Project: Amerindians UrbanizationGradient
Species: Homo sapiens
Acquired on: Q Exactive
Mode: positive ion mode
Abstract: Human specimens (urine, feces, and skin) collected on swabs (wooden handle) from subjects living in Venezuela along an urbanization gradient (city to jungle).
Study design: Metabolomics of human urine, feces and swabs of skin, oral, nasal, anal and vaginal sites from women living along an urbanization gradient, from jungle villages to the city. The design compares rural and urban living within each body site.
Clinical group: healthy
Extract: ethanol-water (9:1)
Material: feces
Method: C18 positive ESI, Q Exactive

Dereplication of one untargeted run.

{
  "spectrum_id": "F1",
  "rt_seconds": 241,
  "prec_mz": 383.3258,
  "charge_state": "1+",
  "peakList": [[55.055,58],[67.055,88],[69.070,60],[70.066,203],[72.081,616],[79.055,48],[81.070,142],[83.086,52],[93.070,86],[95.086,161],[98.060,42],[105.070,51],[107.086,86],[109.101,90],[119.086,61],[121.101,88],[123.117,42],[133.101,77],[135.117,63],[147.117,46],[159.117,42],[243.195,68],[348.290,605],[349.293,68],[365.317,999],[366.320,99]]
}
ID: C22H43N2O3+; most likely C22H42N2O3 as [M+H]+. No structure assigned.
Peak formulas, by exact mass: m/z 55.055 C4H7+; m/z 67.055 C5H7+; m/z 69.070 C5H9+; m/z 70.066 C4H8N+; m/z 72.081 C4H10N+; m/z 79.055 C6H7+; m/z 81.070 C6H9+; m/z 83.086 C6H11+; m/z 93.070 C7H9+; m/z 95.086 C7H11+; m/z 98.060 C5H8NO+; m/z 105.070 C8H9+; m/z 107.086 C8H11+; m/z 109.101 C8H13+; m/z 119.086 C9H11+; m/z 123.117 C9H15+; m/z 147.117 C11H15+; m/z 159.117 C12H15+; m/z 243.195 C14H27O3+ loss of C8H16N2; m/z 348.290 C22H38NO2+ loss of H2O + NH3; m/z 365.317 C22H41N2O2+ loss of H2O

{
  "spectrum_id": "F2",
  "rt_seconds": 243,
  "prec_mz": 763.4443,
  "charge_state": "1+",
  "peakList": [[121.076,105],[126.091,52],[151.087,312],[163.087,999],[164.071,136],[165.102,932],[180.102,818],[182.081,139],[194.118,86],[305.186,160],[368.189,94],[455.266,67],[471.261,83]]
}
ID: Unassigned.

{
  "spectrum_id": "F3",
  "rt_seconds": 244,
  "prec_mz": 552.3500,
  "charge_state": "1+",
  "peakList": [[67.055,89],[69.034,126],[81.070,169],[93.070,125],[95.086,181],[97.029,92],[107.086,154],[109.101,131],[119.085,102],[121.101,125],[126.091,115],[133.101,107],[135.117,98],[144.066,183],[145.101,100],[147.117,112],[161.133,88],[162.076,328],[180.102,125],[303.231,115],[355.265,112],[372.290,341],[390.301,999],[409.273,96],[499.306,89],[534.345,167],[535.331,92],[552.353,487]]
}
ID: The ion is C30H50NO8+.
Peak formulas, by exact mass: m/z 67.055 C5H7+; m/z 69.034 C4H5O+; m/z 81.070 C6H9+; m/z 93.070 C7H9+; m/z 95.086 C7H11+; m/z 97.029 C5H5O2+; m/z 107.086 C8H11+; m/z 109.101 C8H13+; m/z 119.085 C9H11+; m/z 126.091 C7H12NO+; m/z 144.066 C6H10NO3+; m/z 145.101 C11H13+; m/z 147.117 C11H15+; m/z 161.133 C12H17+; m/z 162.076 C6H12NO4+; m/z 180.102 C10H14NO2+; m/z 303.231 C20H31O2+; m/z 355.265 C24H35O2+ loss of C6H15NO6; m/z 372.290 C24H38NO2+ loss of C6H12O6; m/z 390.301 C24H40NO3+ loss of C6H10O5; m/z 409.273 C27H37O3+ loss of C3H13NO5; m/z 499.306 C30H43O6+ loss of 2 H2O + NH3; m/z 534.345 C30H48NO7+ loss of H2O; m/z 535.331 C30H47O8+ loss of NH3; m/z 552.353 C30H50NO8+ (precursor)

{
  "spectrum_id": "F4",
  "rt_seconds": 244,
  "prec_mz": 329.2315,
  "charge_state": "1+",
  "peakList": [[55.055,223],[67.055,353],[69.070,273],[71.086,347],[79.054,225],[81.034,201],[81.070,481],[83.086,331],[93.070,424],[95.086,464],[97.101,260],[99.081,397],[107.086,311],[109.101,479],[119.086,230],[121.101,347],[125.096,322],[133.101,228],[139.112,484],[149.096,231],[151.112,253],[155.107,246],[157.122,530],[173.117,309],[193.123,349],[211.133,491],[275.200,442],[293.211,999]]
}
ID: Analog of FA 18:1;O2; mass difference +13.9793, +O -H2. Formula C18H32O5, [M+H]+. The formula is firmer than the structure.
Peak formulas, by exact mass: m/z 55.055 C4H7+; m/z 67.055 C5H7+; m/z 69.070 C5H9+; m/z 71.086 C5H11+; m/z 79.054 C6H7+; m/z 81.034 C5H5O+; m/z 81.070 C6H9+; m/z 83.086 C6H11+; m/z 93.070 C7H9+; m/z 95.086 C7H11+; m/z 97.101 C7H13+; m/z 107.086 C8H11+; m/z 109.101 C8H13+; m/z 119.086 C9H11+; m/z 125.096 C8H13O+; m/z 139.112 C9H15O+ loss of C9H18O4; m/z 149.096 C10H13O+ loss of C8H20O4; m/z 151.112 C10H15O+ loss of C8H18O4; m/z 275.200 C18H27O2+ loss of 3 H2O; m/z 293.211 C18H29O3+ loss of 2 H2O

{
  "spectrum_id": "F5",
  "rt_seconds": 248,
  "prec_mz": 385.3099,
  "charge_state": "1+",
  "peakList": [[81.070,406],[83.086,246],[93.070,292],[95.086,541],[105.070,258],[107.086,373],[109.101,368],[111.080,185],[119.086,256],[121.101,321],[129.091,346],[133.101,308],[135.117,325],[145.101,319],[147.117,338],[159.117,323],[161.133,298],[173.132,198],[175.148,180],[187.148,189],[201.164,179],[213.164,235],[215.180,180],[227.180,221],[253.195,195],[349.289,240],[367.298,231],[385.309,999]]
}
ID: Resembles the [M+H-H2O]+ spectrum of 24-oxocholesterol (LMST01010133) (CC(C)C(=O)CCC(C)C1CCC2C3CC=C4CC(O)CCC4(C)C3CCC12C, m/z 383.3308); the precursor differs by +O -CH2. Ion formula C26H41O2+. The scaffold is a hypothesis.
Peak formulas, by exact mass: m/z 81.070 C6H9+; m/z 83.086 C6H11+; m/z 93.070 C7H9+; m/z 95.086 C7H11+; m/z 105.070 C8H9+; m/z 107.086 C8H11+; m/z 109.101 C8H13+; m/z 111.080 C7H11O+; m/z 119.086 C9H11+; m/z 129.091 C7H13O2+; m/z 145.101 C11H13+; m/z 147.117 C11H15+; m/z 159.117 C12H15+; m/z 161.133 C12H17+; m/z 173.132 C13H17+; m/z 175.148 C13H19+; m/z 187.148 C14H19+ loss of C12H22O2; m/z 201.164 C15H21+ loss of C11H20O2; m/z 213.164 C16H21+ loss of C10H20O2; m/z 215.180 C16H23+ loss of C10H18O2; m/z 253.195 C19H25+ loss of C7H16O2; m/z 367.298 C26H39O+ loss of H2O; m/z 385.309 C26H41O2+ (precursor)

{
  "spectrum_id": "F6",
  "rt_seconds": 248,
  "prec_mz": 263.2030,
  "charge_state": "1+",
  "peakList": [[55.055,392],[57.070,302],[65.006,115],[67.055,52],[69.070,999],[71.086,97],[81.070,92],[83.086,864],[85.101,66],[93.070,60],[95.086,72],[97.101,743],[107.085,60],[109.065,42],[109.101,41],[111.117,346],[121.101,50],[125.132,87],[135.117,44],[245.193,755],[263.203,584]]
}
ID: C14H31O2S+; most likely C14H30O2S as [M+H]+. No structure assigned.
Peak formulas, by exact mass: m/z 55.055 C4H7+; m/z 57.070 C4H9+; m/z 65.006 CH5OS+ loss of C13H26O; m/z 67.055 C5H7+ loss of C9H24O2S; m/z 69.070 C5H9+ loss of C9H22O2S; m/z 71.086 C5H11+ loss of C9H20O2S; m/z 81.070 C6H9+ loss of C8H22O2S; m/z 83.086 C6H11+ loss of C8H20O2S; m/z 85.101 C6H13+ loss of C8H18O2S; m/z 93.070 C7H9+ loss of C7H22O2S; m/z 95.086 C7H11+ loss of C7H20O2S; m/z 97.101 C7H13+ loss of C7H18O2S; m/z 107.085 C8H11+ loss of C6H20O2S; m/z 109.101 C8H13+ loss of C6H18O2S; m/z 111.117 C8H15+ loss of C6H16O2S; m/z 125.132 C9H17+ loss of C5H14O2S; m/z 245.193 C14H29OS+ loss of H2O; m/z 263.203 C14H31O2S+ (precursor)

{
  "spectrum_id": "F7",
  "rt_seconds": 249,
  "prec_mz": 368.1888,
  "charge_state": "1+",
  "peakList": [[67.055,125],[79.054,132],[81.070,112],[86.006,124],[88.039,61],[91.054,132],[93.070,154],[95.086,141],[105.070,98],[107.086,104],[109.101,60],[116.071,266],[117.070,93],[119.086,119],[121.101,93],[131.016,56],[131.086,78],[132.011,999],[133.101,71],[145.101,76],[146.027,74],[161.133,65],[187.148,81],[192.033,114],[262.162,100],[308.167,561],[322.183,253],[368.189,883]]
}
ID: C19H30NO4S+; most likely C19H29NO4S as [M+H]+. No structure assigned.
Peak formulas, by exact mass: m/z 67.055 C5H7+; m/z 79.054 C6H7+; m/z 81.070 C6H9+; m/z 86.006 C3H4NS+; m/z 88.039 C3H6NO2+; m/z 91.054 C7H7+; m/z 93.070 C7H9+; m/z 95.086 C7H11+; m/z 105.070 C8H9+; m/z 107.086 C8H11+; m/z 109.101 C8H13+; m/z 116.071 C5H10NO2+; m/z 117.070 C9H9+; m/z 119.086 C9H11+; m/z 131.016 C5H7O2S+; m/z 131.086 C10H11+; m/z 132.011 C4H6NO2S+; m/z 145.101 C11H13+; m/z 146.027 C5H8NO2S+; m/z 161.133 C12H17+; m/z 187.148 C14H19+ loss of C5H11NO4S; m/z 192.033 C6H10NO4S+ loss of C13H20; m/z 262.162 C16H24NS+ loss of C3H6O4; m/z 308.167 C17H26NO2S+ loss of C2H4O2; m/z 322.183 C18H28NO2S+ loss of CH2O2; m/z 368.189 C19H30NO4S+ (precursor)

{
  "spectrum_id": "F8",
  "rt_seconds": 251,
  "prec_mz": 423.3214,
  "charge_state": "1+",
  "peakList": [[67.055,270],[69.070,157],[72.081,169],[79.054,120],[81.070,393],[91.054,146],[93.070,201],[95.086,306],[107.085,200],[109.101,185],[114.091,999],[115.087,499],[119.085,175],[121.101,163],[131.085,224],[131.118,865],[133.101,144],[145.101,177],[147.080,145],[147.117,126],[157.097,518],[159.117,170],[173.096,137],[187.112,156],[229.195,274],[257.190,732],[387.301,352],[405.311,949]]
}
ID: C24H43N2O4+; most likely C24H42N2O4 as [M+H]+. No structure assigned.
Peak formulas, by exact mass: m/z 67.055 C5H7+; m/z 69.070 C5H9+; m/z 72.081 C4H10N+; m/z 79.054 C6H7+; m/z 81.070 C6H9+; m/z 91.054 C7H7+; m/z 93.070 C7H9+; m/z 95.086 C7H11+; m/z 107.085 C8H11+; m/z 109.101 C8H13+; m/z 114.091 C6H12NO+; m/z 115.087 C5H11N2O+; m/z 119.085 C9H11+; m/z 131.085 C10H11+; m/z 131.118 C6H15N2O+; m/z 145.101 C11H13+; m/z 147.080 C10H11O+; m/z 147.117 C11H15+; m/z 157.097 C7H13N2O2+; m/z 159.117 C12H15+; m/z 173.096 C12H13O+; m/z 187.112 C13H15O+; m/z 229.195 C17H25+ loss of C7H18N2O4; m/z 387.301 C24H39N2O2+ loss of 2 H2O; m/z 405.311 C24H41N2O3+ loss of H2O
